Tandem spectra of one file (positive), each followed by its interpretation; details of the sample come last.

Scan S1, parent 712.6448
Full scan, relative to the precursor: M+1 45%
"57.0708","877" (C4H9+);
"59.0612","255";
"67.0550","173" (C5H7+);
"69.0707","230" (C5H9+);
"71.0864","797" (C5H11+);
"71.0895","122";
"81.0706","431" (C6H9+);
"83.0860","285" (C6H11+);
"85.1018","639" (C6H13+);
"95.0860","742" (C7H11+);
"97.1018","256" (C7H13+);
"109.1017","604" (C8H13+);
"111.1178","140" (C8H15+);
"123.1168","231" (C9H15+);
"183.1744","330" (C12H23O+);
"211.2072","183" (C14H27O+);
"411.3470","253";
"430.7633","152";
"439.3750","598";
"440.3800","295";
"467.4119","651" (C29H55O4+);
"468.4081","232" (C28H54NO4+);
"495.4420","999" (C31H59O4+);
"496.4439","470";
"523.4727","232" (C33H63O4+);
"532.6654","138";
"570.3297","150"
Assignment: The ion is C43H86NO6+. Class: Glycerolipids. Estimated probability 1.00. It comes off at 11.4 min. CE 30.

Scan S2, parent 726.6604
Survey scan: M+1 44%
"57.0708","695" (C4H9+);
"59.0612","449";
"60.0453","268";
"67.0551","274" (C5H7+);
"71.0863","879" (C5H11+);
"81.0705","615" (C6H9+);
"83.0861","381" (C6H11+);
"85.1020","559" (C6H13+);
"95.0861","999" (C7H11+);
"109.1014","663" (C8H13+);
"111.1166","308" (C8H15+);
"123.1167","250" (C9H15+);
"144.0438","290";
"150.9168","269";
"229.8168","272";
"467.4097","386";
"596.6091","303"
Assignment: The ion is C44H88NO6+. Class: Glycerolipids. Estimated probability 1.00. It comes off at 11.4 min. CE 30.

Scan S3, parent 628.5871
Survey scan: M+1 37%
"57.0707","980" (C4H9+);
"59.0614","748";
"67.0549","464" (C5H7+);
"69.0707","699" (C5H9+);
"69.9395","409";
"71.0861","534" (C5H11+);
"81.0707","598" (C6H9+);
"83.0862","690" (C6H11+);
"85.0657","515" (C5H9O+);
"90.9171","393";
"92.0752","640";
"92.0803","861";
"95.0494","402" (C6H7O+);
"95.0860","702" (C7H11+);
"101.0603","999" (C5H9O2+);
"102.1284","459";
"129.0548","702" (C6H9O3+);
"138.9247","493";
"292.8110","434";
"371.3686","476"
Assignment: The ion is C38H78NO5+. Estimated probability 0.91. It comes off at 11.5 min. CE 30.

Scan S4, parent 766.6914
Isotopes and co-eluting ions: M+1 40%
"57.0708","698" (C4H9+);
"60.0454","155";
"60.0817","141";
"67.0551","196" (C5H7+);
"69.0709","168" (C5H9+);
"71.0863","611" (C5H11+);
"81.0706","684" (C6H9+);
"83.0863","502" (C6H11+);
"85.1019","579" (C6H13+);
"89.0600","169";
"92.0763","152";
"95.0861","853" (C7H11+);
"97.1016","318" (C7H13+);
"102.1284","999";
"109.1014","479" (C8H13+);
"111.1175","150" (C8H15+);
"121.1017","132" (C9H13+);
"122.9234","130";
"123.1168","356" (C9H15+);
"137.1328","196" (C10H17+);
"285.2415","150";
"306.2025","120";
"467.4097","137";
"481.4244","166";
"495.4389","442";
"509.4572","452" (C32H61O4+);
"510.4644","149";
"521.4534","155";
"523.4723","404";
"526.5295","141";
"537.4874","227";
"586.8198","131";
"619.5559","138" (C39H73NO4+•);
"625.9252","136";
"730.4821","135";
"758.3987","138"
Assignment: The ion is C47H92NO6+. Estimated probability 0.97. It comes off at 11.6 min. CE 30.

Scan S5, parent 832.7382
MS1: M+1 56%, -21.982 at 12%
"59.0613","579";
"69.0708","759" (C5H9+);
"81.0447","279";
"81.0705","979" (C6H9+);
"83.0858","599" (C6H11+);
"92.0764","710";
"95.0862","784" (C7H11+);
"97.1016","562" (C7H13+);
"105.8685","313";
"109.1013","393" (C8H13+);
"111.0810","330" (C7H11O+);
"121.1013","999" (C9H13+);
"193.8921","334";
"197.1600","256";
"311.2587","503" (C19H35O3+);
"391.9749","320";
"397.2903","300" (C30H37+);
"409.3351","308" (C28H43NO+•);
"410.0951","297";
"548.4752","317";
"561.4896","426" (C36H65O4+);
"568.1380","296"
Assignment: The ion is C52H98NO6+. Estimated probability 1.00. It comes off at 11.6 min. CE 30.

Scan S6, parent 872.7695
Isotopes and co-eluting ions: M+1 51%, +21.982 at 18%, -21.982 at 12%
"67.0550","578" (C5H7+);
"69.0706","464" (C5H9+);
"71.0863","388" (C5H11+);
"79.0549","310" (C6H7+);
"81.0705","999" (C6H9+);
"83.0861","373" (C6H11+);
"86.8979","236";
"92.0774","229";
"93.0704","303" (C7H9+);
"95.0860","862" (C7H11+);
"103.8953","232";
"109.1014","610" (C8H13+);
"121.1013","373" (C9H13+);
"203.2368","254";
"575.5028","852";
"576.5065","732";
"601.5143","305";
"706.7185","291";
"830.2913","308";
"870.1547","319"
Assignment: C55H102NO6+; most likely C55H98O6 as [M+NH4]+. No structure assigned. Estimated probability 0.94. It comes off at 11.6 min. CE 30.

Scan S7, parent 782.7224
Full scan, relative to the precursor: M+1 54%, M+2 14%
"55.0396","77";
"55.0552","81" (C4H7+);
"57.0708","957" (C4H9+);
"67.0551","264" (C5H7+);
"69.0707","379" (C5H9+);
"71.0864","903" (C5H11+);
"81.0705","533" (C6H9+);
"82.0738","126";
"83.0862","394" (C6H11+);
"85.1017","646" (C6H13+);
"95.0859","999" (C7H11+);
"97.1018","238" (C7H13+);
"99.1175","103" (C7H15+);
"109.1016","564" (C8H13+);
"111.1167","153" (C8H15+);
"115.9237","89";
"123.1169","259" (C9H15+);
"137.1318","124";
"146.9282","87";
"204.9870","91";
"211.2057","241" (C14H27O+);
"239.2364","187";
"333.2542","117";
"407.0055","105";
"495.4374","121";
"509.4571","832" (C32H61O4+);
"510.4587","280";
"523.4729","745" (C33H63O4+);
"524.4727","242";
"537.4905","873" (C34H65O4+);
"538.4908","367"
Assignment: triacylglycerol; TG 45:0; C48H92O6; [M+NH4]+. Only the total of carbons and double bonds is known. It comes off at 11.7 min. CE 30.

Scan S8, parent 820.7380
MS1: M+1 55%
"59.0611","129";
"66.0817","77";
"67.0551","273" (C5H7+);
"69.0706","266" (C5H9+);
"71.0863","501" (C5H11+);
"81.0705","741" (C6H9+);
"83.0862","349" (C6H11+);
"85.1018","270" (C6H13+);
"92.0772","278";
"93.0704","127" (C7H9+);
"95.0861","775" (C7H11+);
"97.1016","315" (C7H13+);
"109.1015","450" (C8H13+);
"111.0809","175" (C7H11O+);
"111.1170","98" (C8H15+);
"121.1016","273" (C9H13+);
"123.1170","338" (C9H15+);
"135.1167","234" (C10H15+);
"137.1325","119" (C10H17+);
"149.1323","120" (C11H17+);
"219.2112","138" (C16H27+);
"237.2203","115";
"313.2734","310";
"521.4605","206";
"523.4699","355";
"537.4803","141";
"547.4725","160";
"549.4873","999";
"550.4927","194";
"551.5033","190";
"577.5233","131"
Assignment: [M+NH4]+ of TG 48:2, C51H94O6 (rule-based lipid annotation). It comes off at 11.7 min. CE 30.

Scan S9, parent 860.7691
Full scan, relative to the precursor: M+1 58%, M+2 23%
"69.0707","673" (C5H9+);
"81.0704","678" (C6H9+);
"83.0865","342" (C6H11+);
"95.0860","999" (C7H11+);
"97.1011","542" (C7H13+);
"104.9833","376";
"121.1012","872" (C9H13+);
"123.1174","607" (C9H15+);
"135.1169","760" (C10H15+);
"216.0185","394";
"315.2443","417";
"424.1776","423"
Assignment: Tentative composition C54H102NO6+. It comes off at 11.7 min. CE 30.

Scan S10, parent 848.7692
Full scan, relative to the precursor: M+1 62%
"67.0551","351" (C5H7+);
"69.0707","489" (C5H9+);
"71.0863","469" (C5H11+);
"79.0550","131" (C6H7+);
"81.0706","772" (C6H9+);
"83.0862","525" (C6H11+);
"85.1019","363" (C6H13+);
"93.0706","142" (C7H9+);
"95.0860","999" (C7H11+);
"97.1017","461" (C7H13+);
"107.0859","99" (C8H11+);
"109.1015","443" (C8H13+);
"111.0809","164" (C7H11O+);
"111.1172","138" (C8H15+);
"121.1012","474" (C9H13+);
"123.1167","379" (C9H15+);
"135.1168","383" (C10H15+);
"137.1324","115" (C10H17+);
"149.1321","126" (C11H17+);
"151.1486","87" (C11H19+);
"219.2099","193";
"237.2223","91" (C16H29O+);
"239.2371","97" (C16H31O+);
"247.2421","84";
"265.2522","157";
"311.0611","134";
"313.2733","203";
"339.2898","190" (C21H39O3+);
"549.4877","848";
"550.4909","320";
"551.4985","239";
"575.5036","622";
"576.5071","345";
"577.5182","681";
"578.5218","327";
"603.5327","129"
Assignment: Level 3: TG 50:2 | C53H98O6 | [M+NH4]+. It comes off at 11.8 min. CE 30.

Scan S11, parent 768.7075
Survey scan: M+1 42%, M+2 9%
"57.0708","825" (C4H9+);
"67.9448","363";
"69.0707","463" (C5H9+);
"71.0863","999" (C5H11+);
"85.1019","365" (C6H13+);
"95.0860","996" (C7H11+);
"98.9948","377";
"102.1283","811";
"109.1012","504" (C8H13+);
"214.8659","366";
"259.9631","412";
"263.1674","417";
"387.3207","410";
"495.4382","439";
"509.4552","620";
"523.4741","418" (C33H63O4+)
Assignment: The ion is C47H94NO6+. Class: Glycerolipids. Estimated probability 1.00. It comes off at 11.8 min. CE 30.

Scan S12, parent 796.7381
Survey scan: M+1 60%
"57.0708","688" (C4H9+);
"67.0551","168" (C5H7+);
"69.0707","215" (C5H9+);
"71.0864","679" (C5H11+);
"81.0706","386" (C6H9+);
"83.0861","286" (C6H11+);
"85.1019","405" (C6H13+);
"92.0772","247";
"95.0862","656" (C7H11+);
"97.1017","322" (C7H13+);
"109.1016","499" (C8H13+);
"111.1175","70" (C8H15+);
"123.1170","304" (C9H15+);
"137.1323","94" (C10H17+);
"151.1483","76" (C11H19+);
"158.9497","73";
"175.0028","68";
"211.2052","158";
"495.4386","136";
"522.4617","74";
"523.4732","999" (C33H63O4+);
"524.4760","342";
"537.4889","138" (C34H65O4+);
"551.5036","346";
"552.5044","249";
"708.0635","85"
Assignment: Level 3: TG 46:0 | C49H94O6 | [M+NH4]+. It comes off at 11.8 min. CE 30.

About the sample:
Source: Homo sapiens
Acquired on: Thermo Q Exactive Orbitrap
Sample metadata: strain: mobilized peripheral blood CD34+ cells; material: cultured cells; group: mPB-CD34+; chromatography: Reversed phase; ACQUITY UPLC HSS T3 (150 x 2.1mm,1.8um)
Title: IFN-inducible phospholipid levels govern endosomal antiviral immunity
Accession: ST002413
